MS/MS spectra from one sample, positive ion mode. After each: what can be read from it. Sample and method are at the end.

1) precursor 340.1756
{"mass_to_charge": [74.024,80.050,95.086,133.101,161.097,175.112,202.123,203.107,207.138,234.149,235.133,262.144,294.170,340.176], "intensity": [17,23,30,14,13,41,24,39,22,16,12,20,67,100], "annotation": ["C2H4NO2+","C5H6N+","C7H11+","C10H13+","C11H13O+ (C6H13NO5 lost)","C12H15O+ (C5H11NO5 lost)","C13H16NO+ (C4H10O5 lost)","C13H15O2+ (C4H11NO4 lost)","C13H19O2+ (C4H7NO4 lost)","","C14H19O3+ (C3H7NO3 lost)","C15H20NO3+ (C2H6O3 lost)","C16H24NO4+ (CH2O2 lost)","C17H26NO6+ precursor"]}
C17H26NO6+; most likely C17H25NO6 as [M+H]+. No structure assigned. Class: Carboxylic acids and derivatives. Eluted at 5.2 min.

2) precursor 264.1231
{"mass_to_charge": [176.107,186.090,190.085,204.064,204.102,204.137,206.118,218.120,232.059,232.096,232.132,236.128,246.113,264.124], "intensity": [6,6,7,8,83,10,14,6,7,20,8,6,13,100], "annotation": ["C11H14NO+ (C3H4O3 lost)","","","","C12H14NO2+ (C2H4O2 lost)","","C12H16NO2+ (C2H2O2 lost)","","","","","C13H18NO3+ (CO lost)","C14H16NO3+ (H2O lost)","C14H18NO4+ precursor"]}
Ion formula C14H18NO4+; adduct and structure open. Eluted at 5.3 min.

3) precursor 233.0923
{"mass_to_charge": [87.045,131.086,145.065,145.101,147.055,159.081,159.117,161.071,173.060,173.096,173.132,187.112,215.082,233.093], "intensity": [16,4,4,6,33,5,4,4,5,10,3,5,4,100], "annotation": ["C4H7O2+ (C8H6N2O lost)","C10H11+ (C2H2N2O3 lost)","C10H9O+ (C2H4N2O2 lost)","C11H13+ (CN2O3 lost)","C8H7N2O+ (C4H6O2 lost)","C11H11O+ (CH2N2O2 lost)","","C9H9N2O+ (C3H4O2 lost)","C11H9O2+ (CH4N2O lost)","","","","C12H11N2O2+ (H2O lost)","C12H13N2O3+ precursor"]}
C12H13N2O3+; most likely C12H12N2O3 as [M+H]+. No structure assigned. Eluted at 5.4 min.

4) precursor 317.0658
{"mass_to_charge": [107.085,197.096,211.112,229.085,229.121,243.100,243.136,257.079,257.118,271.133,299.100,299.132,302.042,317.066], "intensity": [4,4,5,4,4,4,4,4,6,4,4,4,77,100], "annotation": ["","","","","","","","","","","","","C15H10O7+•","C16H13O7+ precursor"]}
Ion formula C16H13O7+; adduct and structure open. Eluted at 4.9 min.

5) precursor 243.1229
{"mass_to_charge": [79.055,119.086,123.081,137.096,147.080,151.075,165.091,169.086,183.081,183.101,183.117,193.086,211.096,215.106], "intensity": [11,12,29,12,35,78,64,100,11,22,12,72,90,15], "annotation": ["C6H7+ (C6H12O5 lost)","C9H11+ (C3H8O5 lost)","C8H11O+ (C4H8O4 lost)","C9H13O+ (C3H6O4 lost)","C10H11O+ (C2H8O4 lost)","C9H11O2+ (C3H8O3 lost)","C10H13O2+ (C2H6O3 lost)","C9H13O3+ (C3H6O2 lost)","","C10H15O3+ (C2H4O2 lost)","","C11H13O3+ (CH6O2 lost)","C11H15O4+ (CH4O lost)",""]}
C12H19O5+; most likely C12H18O5 as [M+H]+. No structure assigned. Eluted at 5.2 min.

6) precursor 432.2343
{"mass_to_charge": [84.045,86.097,98.060,116.071,146.118,182.081,195.077,227.103,241.118,259.129,269.113,271.165,287.123,414.223], "intensity": [36,33,40,52,34,14,31,20,100,57,65,18,21,20], "annotation": ["C4H6NO+","C5H12N+","C5H8NO+","C5H10NO2+","C7H16NO2+","C9H12NO3+","C9H11N2O3+","C10H15N2O4+","C11H17N2O4+ (C8H17NO4 lost)","C11H19N2O5+ (C8H15NO3 lost)","C12H17N2O5+ (C7H17NO3 lost)","C13H23N2O4+ (C6H11NO4 lost)","",""]}
C19H34N3O8+; most likely C19H33N3O8 as [M+H]+. No structure assigned. Class: Polypeptides. Eluted at 5.3 min.

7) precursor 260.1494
{"mass_to_charge": [69.071,108.053,114.092,115.039,124.076,129.091,147.081,165.091,167.070,168.074,183.102,193.086,211.097,228.123], "intensity": [12,10,17,14,11,10,14,41,23,77,24,40,100,26], "annotation": ["C5H9+ (C7H13NO5 lost)","","C6H12NO+ (C6H10O4 lost)","C5H7O3+ (C7H15NO2 lost)","C7H10NO+ (C5H12O4 lost)","C7H13O2+ (C5H9NO3 lost)","C10H11O+ (C2H11NO4 lost)","C10H13O2+ (C2H9NO3 lost)","C9H11O3+ (C3H11NO2 lost)","","C10H15O3+ (C2H7NO2 lost)","C11H13O3+ (CH9NO2 lost)","C11H15O4+ (CH7NO lost)","C11H18NO4+ (CH4O lost)"]}
Ion formula C12H22NO5+; adduct and structure open. Eluted at 5.2 min.

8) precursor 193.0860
{"mass_to_charge": [91.055,95.050,105.070,109.065,119.086,123.081,133.065,133.101,147.081,147.117,151.076,165.091,175.075,193.086], "intensity": [8,11,17,9,18,9,16,15,31,9,11,60,16,100], "annotation": ["C7H7+ (C4H6O3 lost)","C6H7O+ (C5H6O2 lost)","C8H9+ (C3H4O3 lost)","C7H9O+ (C4H4O2 lost)","C9H11+ (C2H2O3 lost)","C8H11O+ (C3H2O2 lost)","C9H9O+ (C2H4O2 lost)","","C10H11O+ (CH2O2 lost)","","C9H11O2+ (C2H2O lost)","C10H13O2+ (CO lost)","C11H11O2+ (H2O lost)","C11H13O3+ precursor"]}
Ion formula C11H13O3+; adduct and structure open. Possibly an in-source product of scan 5. Eluted at 5.2 min.

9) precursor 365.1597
{"mass_to_charge": [213.091,217.086,227.106,231.101,259.095,273.113,287.092,287.128,301.144,305.103,319.151,333.139,347.149,365.162], "intensity": [23,23,23,26,28,26,22,29,22,27,22,26,36,100], "annotation": ["C14H13O2+ (C5H12O5 lost)","C13H13O3+ (C6H12O4 lost)","","","","C16H17O4+ (C3H8O3 lost)","C16H15O5+ (C3H10O2 lost)","C17H19O4+ (C2H6O3 lost)","C18H21O4+ (CH2O2 + H2O lost)","C16H17O6+ (C3H8O lost)","","","C19H23O6+ (H2O lost)","C19H25O7+ precursor"]}
C19H25O7+; most likely C19H24O7 as [M+H]+. No structure assigned. Eluted at 5.4 min.

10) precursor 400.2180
{"mass_to_charge": [59.050,117.055,161.081,365.121,365.162], "intensity": [20,100,11,2,2], "annotation": ["C3H7O+","C5H9O3+","C7H13O4+","",""]}
C16H34NO10+; most likely C16H30O10 as [M+NH4]+. No structure assigned. Class: Carboxylic acids and derivatives. Eluted at 5.1 min.
Chance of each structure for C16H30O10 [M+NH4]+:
COC(=O)COCCOCCOCCOCCOCCOCC(=O)OC (47%)
O=C(O)CCOCCOCCOCCOCCOCCOCCC(=O)O (4%)
not listed (49%)

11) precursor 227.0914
{"mass_to_charge": [107.049,121.065,123.081,139.075,149.060,149.096,153.055,167.070,169.086,199.112], "intensity": [44,2,3,3,2,3,28,100,2,3], "annotation": ["C7H7O+ (C4H8O4 lost)","","","","","","C8H9O3+ (C3H6O2 lost)","C9H11O3+ (C2H4O2 lost)","",""]}
Ion formula C11H15O5+; adduct and structure open. Eluted at 5.2 min.

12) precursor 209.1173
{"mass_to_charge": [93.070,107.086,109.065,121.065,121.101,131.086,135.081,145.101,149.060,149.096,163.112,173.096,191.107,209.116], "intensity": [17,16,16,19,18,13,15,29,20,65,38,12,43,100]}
No confident match or formula. Eluted at 5.3 min.

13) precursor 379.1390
{"mass_to_charge": [173.096,213.092,227.107,255.101,273.112,287.130,301.108,315.124,319.121,333.134,347.119,361.129,361.170,379.139], "intensity": [13,13,14,18,19,14,21,16,19,14,21,22,13,100], "annotation": ["C12H13O+","C14H13O2+ (C5H10O6 lost)","C15H15O2+ (C4H8O6 lost)","","C16H17O4+ (C3H6O4 lost)","","C17H17O5+ (C2H6O3 lost)","C18H19O5+ (CH2O2 + H2O lost)","","C18H21O6+ (CH2O2 lost)","","C19H21O7+ (H2O lost)","","C19H23O8+ precursor"]}
Ion formula C19H23O8+; adduct and structure open. Eluted at 5.1 min.

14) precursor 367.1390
{"mass_to_charge": [173.096,201.091,215.107,229.086,243.101,247.095,261.111,271.097,289.108,303.124,307.120,335.116,349.127,367.138], "intensity": [21,24,24,19,22,22,27,24,36,19,22,27,25,100], "annotation": ["C12H13O+ (C6H10O7 lost)","C13H13O2+ (C5H10O6 lost)","C14H15O2+ (C4H8O6 lost)","C14H13O3+ (C4H10O5 lost)","","","","C16H15O4+ (C2H8O4 lost)","C16H17O5+ (C2H6O3 lost)","C17H19O5+ (CH2O2 + H2O lost)","","","","C18H23O8+ precursor"]}
C18H23O8+; most likely C18H22O8 as [M+H]+. No structure assigned. Eluted at 5.2 min.

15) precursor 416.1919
{"mass_to_charge": [81.070,109.065,111.045,127.075,137.060,149.060,155.070,167.070,195.065,213.076,227.091,245.102,381.155,399.167], "intensity": [12,8,18,9,31,10,86,20,34,22,24,100,15,12], "annotation": ["C6H9+","C7H9O+","C6H7O2+","C7H11O2+","C8H9O2+","C9H9O2+","C8H11O3+","C9H11O3+","C10H11O4+","C10H13O5+","","C11H17O6+ (C8H13NO3 lost)","C19H25O8+ (H2O + NH3 lost)","C19H27O9+ (NH3 lost)"]}
C19H30NO9+; most likely C19H26O9 as [M+NH4]+. No structure assigned. Eluted at 5.5 min.

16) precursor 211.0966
{"mass_to_charge": [83.050,95.050,105.070,109.065,111.044,119.086,123.081,137.096,147.080,151.075,165.091,179.070,193.086,211.096], "intensity": [11,12,13,15,21,17,21,10,34,52,100,12,75,33], "annotation": ["C5H7O+ (C6H8O3 lost)","C6H7O+ (C5H8O3 lost)","C8H9+ (C3H6O4 lost)","C7H9O+ (C4H6O3 lost)","","C9H11+ (C2H4O4 lost)","C8H11O+ (C3H4O3 lost)","C9H13O+ (C2H2O3 lost)","C10H11O+ (CH2O2 + H2O lost)","C9H11O2+ (C2H4O2 lost)","C10H13O2+ (CH2O2 lost)","","C11H13O3+ (H2O lost)","C11H15O4+ precursor"]}
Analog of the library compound (CC(C(=O)O)=C1CCC2(C)CCC(=O)C(C)C2C1=O); mass difference -54.0470, -C4H6. Ion C11H15O4+, neutral C11H14O4. The formula is firmer than the structure. Eluted at 5.2 min.

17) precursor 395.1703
{"mass_to_charge": [201.091,213.091,229.086,243.101,257.117,271.097,289.108,299.128,317.104,317.138,363.154,377.118,377.164,395.173], "intensity": [35,30,33,28,36,32,39,29,34,37,36,29,34,100], "annotation": ["C13H13O2+ (C7H14O6 lost)","C14H13O2+ (C6H14O6 lost)","C14H13O3+ (C6H14O5 lost)","","","","C16H17O5+ (C4H10O3 lost)","C18H19O4+ (C2H8O4 lost)","C17H17O6+ (C3H10O2 lost)","","","","","C20H27O8+ precursor"]}
C20H27O8+; most likely C20H26O8 as [M+H]+. No structure assigned. Eluted at 5.6 min.

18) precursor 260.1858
{"mass_to_charge": [91.055,109.101,133.101,137.096,151.112,154.123,161.096,179.107,183.139,186.149,260.186], "intensity": [2,6,15,2,8,22,7,12,2,100,46], "annotation": ["","C8H13+ (C5H13NO4 lost)","C10H13+ (C3H13NO4 lost)","","C10H15O+ (C3H11NO3 lost)","C9H16NO+ (C4H10O3 lost)","C11H13O+ (C2H13NO3 lost)","C11H15O2+ (C2H11NO2 lost)","","C10H20NO2+ (C3H6O2 lost)","C13H26NO4+ precursor"]}
Ion formula C13H26NO4+; adduct and structure open. Eluted at 5.3 min.

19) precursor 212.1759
{"mass_to_charge": [70.066,81.070,95.086,109.101,114.055,124.076,138.091,152.069,152.107,152.143,170.154,180.066,180.102,212.176], "intensity": [3,2,3,3,4,3,9,4,9,41,100,2,10,82], "annotation": ["","","","","","","C8H12NO+ (C3H10N2 lost)","","C9H14NO+ (C2H8N2 lost)","C10H18N+ (CH4N2O lost)","C10H20NO+ (CH2N2 lost)","","","C11H22N3O+ precursor"]}
C11H22N3O+; most likely C11H21N3O as [M+H]+. No structure assigned. Eluted at 5.5 min.

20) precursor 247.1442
{"mass_to_charge": [159.081,159.117,173.096,174.092,174.128,187.075,187.112,201.093,202.123,212.107,215.119,218.105,230.118,247.145], "intensity": [5,5,4,13,10,6,6,4,100,9,7,4,31,72], "annotation": ["C11H11O+ (C3H8N2O lost)","C12H15+ (C2H4N2O2 lost)","C12H13O+ (C2H6N2O lost)","C11H12NO+ (C3H7NO lost)","C12H16N+ (C2H3NO2 lost)","C12H11O2+ (C2H8N2 lost)","C13H15O+ (CH4N2O lost)","","C13H16NO+ (CH3NO lost)","C14H14NO+ (H2O + NH3 lost)","C13H15N2O+ (CH4O lost)","","C14H16NO2+ (NH3 lost)","C14H19N2O2+ precursor"]}
Ion formula C14H19N2O2+; adduct and structure open. Eluted at 5.0 min.

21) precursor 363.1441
{"mass_to_charge": [211.112,215.107,229.086,239.106,243.101,257.117,271.133,285.113,299.128,303.125,317.140,331.124,345.135,363.147], "intensity": [15,17,13,14,16,18,15,20,14,22,19,20,22,100], "annotation": ["C15H15O+ (C4H8O6 lost)","C14H15O2+ (C5H8O5 lost)","C14H13O3+ (C5H10O4 lost)","","","","C17H19O3+ (C2H4O4 lost)","C17H17O4+ (C2H6O3 lost)","C18H19O4+ (CH2O2 + H2O lost)","","C18H21O5+ (CH2O2 lost)","","C19H21O6+ (H2O lost)","C19H23O7+ precursor"]}
C19H23O7+; most likely C19H22O7 as [M+H]+. No structure assigned. Eluted at 5.1 min.

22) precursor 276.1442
{"mass_to_charge": [69.071,86.097,107.049,153.054,163.050,167.070,171.102,202.062,227.092,231.113,234.088,241.107,244.063,248.141], "intensity": [5,8,8,8,10,100,8,10,26,28,19,17,6,8], "annotation": ["C5H9+","","C7H7O+ (C5H15NO5 lost)","","","C9H11O3+ (C3H11NO3 lost)","C9H15O3+ (C3H7NO3 lost)","","C11H15O5+ (CH7NO lost)","","","C12H17O5+ (H2O + NH3 lost)","",""]}
C12H22NO6+; most likely C12H18O6 as [M+NH4]+. No structure assigned. Eluted at 5.2 min.

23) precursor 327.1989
{"mass_to_charge": [97.011,107.086,111.027,113.042,131.086,141.037,145.101,171.047,173.063,241.126,249.168,277.162,309.188,327.198], "intensity": [26,21,35,25,22,54,28,29,31,23,21,25,44,100], "annotation": ["C5H5S+","C8H11+","C6H7S+","C6H9S+","C10H11+ (C8H20O3S lost)","C7H9OS+ (C11H22O2 lost)","C11H13+ (C7H18O3S lost)","C8H11O2S+ (C10H20O lost)","C8H13O2S+ (C10H18O lost)","C13H21O2S+ (C5H10O lost)","C16H25S+ (C2H6O3 lost)","C17H25OS+ (CH6O2 lost)","C18H29O2S+ (H2O lost)","C18H31O3S+ precursor"]}
Ion formula C18H31O3S+; adduct and structure open. Eluted at 5.4 min.

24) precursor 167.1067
{"mass_to_charge": [57.034,79.055,84.960,93.070,95.050,102.971,105.070,107.049,107.086,109.065,121.101,131.086,149.096,167.107], "intensity": [33,19,48,31,16,9,23,100,78,9,38,11,73,31], "annotation": ["C3H5O+ (C7H10O lost)","C6H7+ (C4H8O2 lost)","","C7H9+ (C3H6O2 lost)","C6H7O+ (C4H8O lost)","","C8H9+ (C2H6O2 lost)","C7H7O+ (C3H8O lost)","C8H11+ (C2H4O2 lost)","C7H9O+ (C3H6O lost)","C9H13+ (CH2O2 lost)","C10H11+ (2 H2O lost)","C10H13O+ (H2O lost)","C10H15O2+ precursor"]}
Ion formula C10H15O2+; adduct and structure open. Eluted at 5.2 min.

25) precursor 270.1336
{"mass_to_charge": [136.076,152.107,154.086,182.081,193.086,196.097,210.113,238.107,270.133], "intensity": [12,2,8,2,2,100,3,5,22], "annotation": ["C8H10NO+ (C5H10O4 lost)","","C8H12NO2+ (C5H8O3 lost)","","","C10H14NO3+ (C3H6O2 lost)","","C12H16NO4+ (CH4O lost)","C13H20NO5+ precursor"]}
Ion formula C13H20NO5+; adduct and structure open. Eluted at 5.3 min.

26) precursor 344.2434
{"mass_to_charge": [62.061,81.070,84.081,101.024,102.092,119.034,123.117,128.107,161.081,184.170,344.245], "intensity": [6,6,3,4,100,3,17,4,2,3,42], "annotation": ["C2H8NO+","C6H9+","","","C5H12NO+","","C9H15+","","","","C18H34NO5+ precursor"]}
C18H34NO5+; most likely C18H33NO5 as [M+H]+. No structure assigned. Class: Fatty Acyls. Eluted at 5.0 min.
Chance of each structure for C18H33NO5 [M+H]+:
CCCOC(=O)CCC(=O)OC1CC(C)(C)N(CCO)C(C)(C)C1 (in silico) (7%)
CC(C)OC(=O)CCC(=O)OC1CC(C)(C)N(CCO)C(C)(C)C1 (in silico) (4%)
not listed (89%)

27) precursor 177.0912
{"mass_to_charge": [79.055,91.055,93.070,105.070,107.086,117.070,121.065,121.101,131.086,135.081,149.060,149.096,159.081,177.091], "intensity": [7,10,20,14,12,14,15,30,34,15,12,100,20,96], "annotation": ["C6H7+ (C5H6O2 lost)","C7H7+ (C4H6O2 lost)","C7H9+ (C4H4O2 lost)","C8H9+ (C3H4O2 lost)","C8H11+ (C3H2O2 lost)","C9H9+ (C2H4O2 lost)","C8H9O+ (C3H4O lost)","C9H13+ (C2O2 lost)","C10H11+ (CH2O2 lost)","C9H11O+ (C2H2O lost)","C9H9O2+ (C2H4 lost)","C10H13O+ (CO lost)","C11H11O+ (H2O lost)","C11H13O2+ precursor"]}
Ion formula C11H13O2+; adduct and structure open. Eluted at 5.1 min.

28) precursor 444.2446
{"mass_to_charge": [59.050,117.055,161.081,444.245], "intensity": [19,100,10,6], "annotation": ["C3H7O+","C5H9O3+","C7H13O4+","C18H38NO11+ precursor"]}
C18H38NO11+; most likely C18H34O11 as [M+NH4]+. No structure assigned. Class: Carboxylic acids and derivatives. Eluted at 5.3 min.
Chance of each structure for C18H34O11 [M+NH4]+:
COC(=O)COCCOCCOCCOCCOCCOCCOCC(=O)OC (46%)
O=C(O)CCOCCOCCOCCOCCOCCOCCOCCC(=O)O (5%)
not listed (49%)

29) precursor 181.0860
{"mass_to_charge": [79.055,93.070,107.050,107.086,121.065,121.101,135.081,135.117,139.076,149.060,153.091,163.075,163.112,181.086], "intensity": [15,51,12,26,100,40,50,15,33,20,27,18,14,61], "annotation": ["C6H7+ (C4H6O3 lost)","C7H9+ (C3H4O3 lost)","C7H7O+ (C3H6O2 lost)","C8H11+ (C2H2O3 lost)","C8H9O+ (C2H4O2 lost)","","C9H11O+ (CH2O2 lost)","","C8H11O2+ (C2H2O lost)","C9H9O2+ (CH4O lost)","C9H13O2+ (CO lost)","C10H11O2+ (H2O lost)","","C10H13O3+ precursor"]}
Ion formula C10H13O3+; adduct and structure open. Eluted at 5.3 min.

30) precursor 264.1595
{"mass_to_charge": [55.055,73.065,83.050,115.076,119.086,144.102,150.091,204.065,204.101,232.006,232.097,232.132,246.112,264.159], "intensity": [8,18,3,46,42,4,6,6,6,18,9,6,4,100], "annotation": ["C4H7+","C4H9O+ (C11H13NO2 lost)","C5H7O+ (C10H15NO2 lost)","C6H11O2+ (C9H11NO lost)","C9H11+ (C6H11NO3 lost)","C7H14NO2+ (C8H8O lost)","C9H12NO+ (C6H10O2 lost)","","","","","","","C15H22NO3+ precursor"]}
Ion formula C15H22NO3+; adduct and structure open. Eluted at 5.1 min.

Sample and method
Source given for the study: dissolved organic matter
Mass spectrometer: Q Exactive Plus
Preparation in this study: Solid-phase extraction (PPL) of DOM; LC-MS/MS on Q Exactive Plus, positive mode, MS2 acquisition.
Material: dissolved organic matter, PPL extract
Project: NIOZ data for DOM interlaboratory study
Tags: NIOZ DOM interlaboratory study data
